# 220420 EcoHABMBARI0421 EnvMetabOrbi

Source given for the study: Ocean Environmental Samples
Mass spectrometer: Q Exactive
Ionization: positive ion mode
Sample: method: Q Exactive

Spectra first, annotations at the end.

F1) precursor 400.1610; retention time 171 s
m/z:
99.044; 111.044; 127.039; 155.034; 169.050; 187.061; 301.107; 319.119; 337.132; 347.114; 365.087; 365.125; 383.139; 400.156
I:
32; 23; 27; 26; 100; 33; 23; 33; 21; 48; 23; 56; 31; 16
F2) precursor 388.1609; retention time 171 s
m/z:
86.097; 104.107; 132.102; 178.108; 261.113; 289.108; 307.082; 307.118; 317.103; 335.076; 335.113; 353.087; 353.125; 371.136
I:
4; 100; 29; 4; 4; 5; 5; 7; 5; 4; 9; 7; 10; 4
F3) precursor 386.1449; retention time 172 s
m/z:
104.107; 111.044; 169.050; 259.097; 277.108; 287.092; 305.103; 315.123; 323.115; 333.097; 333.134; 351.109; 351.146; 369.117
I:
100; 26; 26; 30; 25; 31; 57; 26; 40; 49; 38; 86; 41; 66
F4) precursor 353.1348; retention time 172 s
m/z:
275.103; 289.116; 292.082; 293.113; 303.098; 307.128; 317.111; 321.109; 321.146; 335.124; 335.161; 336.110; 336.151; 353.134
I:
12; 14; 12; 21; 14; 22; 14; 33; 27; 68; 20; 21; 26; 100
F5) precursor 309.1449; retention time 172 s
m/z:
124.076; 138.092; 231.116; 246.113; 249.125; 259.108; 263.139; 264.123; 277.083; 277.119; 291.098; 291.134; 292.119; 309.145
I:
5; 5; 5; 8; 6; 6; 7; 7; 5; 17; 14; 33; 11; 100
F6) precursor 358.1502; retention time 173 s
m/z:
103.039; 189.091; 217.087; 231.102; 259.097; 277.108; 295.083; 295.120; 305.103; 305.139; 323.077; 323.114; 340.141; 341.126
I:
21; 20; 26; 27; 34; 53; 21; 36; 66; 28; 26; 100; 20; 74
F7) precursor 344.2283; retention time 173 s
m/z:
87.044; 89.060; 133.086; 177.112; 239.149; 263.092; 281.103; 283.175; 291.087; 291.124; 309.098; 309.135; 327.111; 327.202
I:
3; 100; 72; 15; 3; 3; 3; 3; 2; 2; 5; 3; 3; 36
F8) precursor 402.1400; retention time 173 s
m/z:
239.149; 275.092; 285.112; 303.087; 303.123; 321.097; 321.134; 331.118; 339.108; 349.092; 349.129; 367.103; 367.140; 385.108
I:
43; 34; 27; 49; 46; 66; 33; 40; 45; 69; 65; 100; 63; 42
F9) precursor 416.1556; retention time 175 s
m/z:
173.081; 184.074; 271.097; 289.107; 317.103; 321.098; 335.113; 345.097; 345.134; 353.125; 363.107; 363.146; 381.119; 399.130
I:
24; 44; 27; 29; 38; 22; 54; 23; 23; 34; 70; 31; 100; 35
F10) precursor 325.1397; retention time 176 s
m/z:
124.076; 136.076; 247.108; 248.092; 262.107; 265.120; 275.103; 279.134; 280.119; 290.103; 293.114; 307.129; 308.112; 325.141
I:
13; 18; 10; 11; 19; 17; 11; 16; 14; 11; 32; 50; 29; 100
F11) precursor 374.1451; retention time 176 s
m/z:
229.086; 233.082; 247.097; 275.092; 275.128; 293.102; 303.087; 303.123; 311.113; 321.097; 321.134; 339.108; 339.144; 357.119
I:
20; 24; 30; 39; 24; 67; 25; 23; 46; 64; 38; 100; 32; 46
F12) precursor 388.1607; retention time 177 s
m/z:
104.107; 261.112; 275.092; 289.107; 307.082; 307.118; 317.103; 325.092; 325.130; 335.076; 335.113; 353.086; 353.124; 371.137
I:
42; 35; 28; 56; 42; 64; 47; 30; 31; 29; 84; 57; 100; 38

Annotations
F1 (400.1610): C18H26NO9+; most likely C18H22O9 as [M+NH4]+. No structure assigned.
Peak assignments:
400.156 precursor
347.114 C18H19O7+
319.119 C17H19O6+
301.107 C17H17O5+
187.061 C8H11O5+
169.050 C8H9O4+
155.034 C7H7O4+
127.039 C6H7O3+
111.044 C6H7O2+
99.044 C5H7O2+
F2 (388.1609): Composition C17H26NO9+; not identified further. Confidence 0.99.
Peak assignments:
335.113 C17H19O7+
317.103 C17H17O6+
307.118 C16H19O6+
307.082 C15H15O7+
289.108 C16H17O5+
F3 (386.1449): Composition C17H24NO9+; not identified further.
Peak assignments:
369.117 C17H21O9+
351.109 C17H19O8+
333.097 C17H17O7+
305.103 C16H17O6+
287.092 C16H15O5+
277.108 C15H17O5+
259.097 C15H15O4+
169.050 C8H9O4+
111.044 C6H7O2+
F4 (353.1348): Tentative composition C16H21N2O7+. Confidence 0.54.
Peak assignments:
353.134 precursor
335.124 C16H19N2O6+
321.109 C15H17N2O6+
307.128 C15H19N2O5+
303.098 C15H15N2O5+
293.113 C14H17N2O5+
292.082 C14H14NO6+
289.116 C12H19NO7+•
275.103 C14H15N2O4+
F5 (309.1449): Composition C15H21N2O5+; not identified further. Confidence 1.00.
Peak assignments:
309.145 precursor
291.134 C15H19N2O4+
277.119 C14H17N2O4+
264.123 C14H18NO4+
263.139 C14H19N2O3+
259.108 C14H15N2O3+
246.113 C14H16NO3+
138.092 C8H12NO+
124.076 C7H10NO+
F6 (358.1502): C16H24NO8+; most likely C16H20O8 as [M+NH4]+. No structure assigned. Confidence 0.98.
Peak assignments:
323.114 C16H19O7+
305.103 C16H17O6+
277.108 C15H17O5+
259.097 C15H15O4+
231.102 C14H15O3+
217.087 C13H13O3+
189.091 C12H13O2+
103.039 C4H7O3+
F7 (344.2283): Best structure, with high confidence: heptaethylene glycol, OCCOCCOCCOCCOCCOCCOCCO (C14H30O8, [M+NH4]+). Confidence 0.95.
Peak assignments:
327.202 C14H31O8+
177.112 C8H17O4+
133.086 C6H13O3+
89.060 C4H9O2+
Structure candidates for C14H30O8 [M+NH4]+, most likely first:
heptaethylene glycol, OCCOCCOCCOCCOCCOCCOCCO (0.95)
none of these (0.05)
F8 (402.1400): C17H24NO10+; most likely C17H20O10 as [M+NH4]+. No structure assigned. Confidence 0.97.
Peak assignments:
367.103 C17H19O9+
349.092 C17H17O8+
339.108 C16H19O8+
321.097 C16H17O7+
303.087 C16H15O6+
275.092 C15H15O5+
F9 (416.1556): Level 4: C18H26NO10+.
Peak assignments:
399.130 C18H23O10+
381.119 C18H21O9+
363.107 C18H19O8+
345.097 C18H17O7+
335.113 C17H19O7+
321.098 C16H17O7+
317.103 C17H17O6+
289.107 C16H17O5+
271.097 C16H15O4+
184.074 C9H12O4+•
173.081 C8H13O4+
F10 (325.1397): Composition C15H21N2O6+; not identified further.
Peak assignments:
325.141 precursor
307.129 C15H19N2O5+
293.114 C14H17N2O5+
290.103 C15H16NO5+
280.119 C14H18NO5+
279.134 C14H19N2O4+
275.103 C14H15N2O4+
265.120 C13H17N2O4+
262.107 C14H16NO4+
248.092 C13H14NO4+
247.108 C13H15N2O3+
136.076 C8H10NO+
124.076 C7H10NO+
F11 (374.1451): C16H24NO9+; most likely C16H20O9 as [M+NH4]+. No structure assigned.
Peak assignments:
357.119 C16H21O9+
339.108 C16H19O8+
321.097 C16H17O7+
311.113 C15H19O7+
303.087 C16H15O6+
293.102 C15H17O6+
275.092 C15H15O5+
247.097 C14H15O4+
233.082 C13H13O4+
229.086 C14H13O3+
F12 (388.1607): Composition C17H26NO9+; not identified further.
Peak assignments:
353.124 C17H21O8+
335.113 C17H19O7+
325.092 C15H17O8+
317.103 C17H17O6+
307.118 C16H19O6+
307.082 C15H15O7+
289.107 C16H17O5+
275.092 C15H15O5+
261.112 C15H17O4+
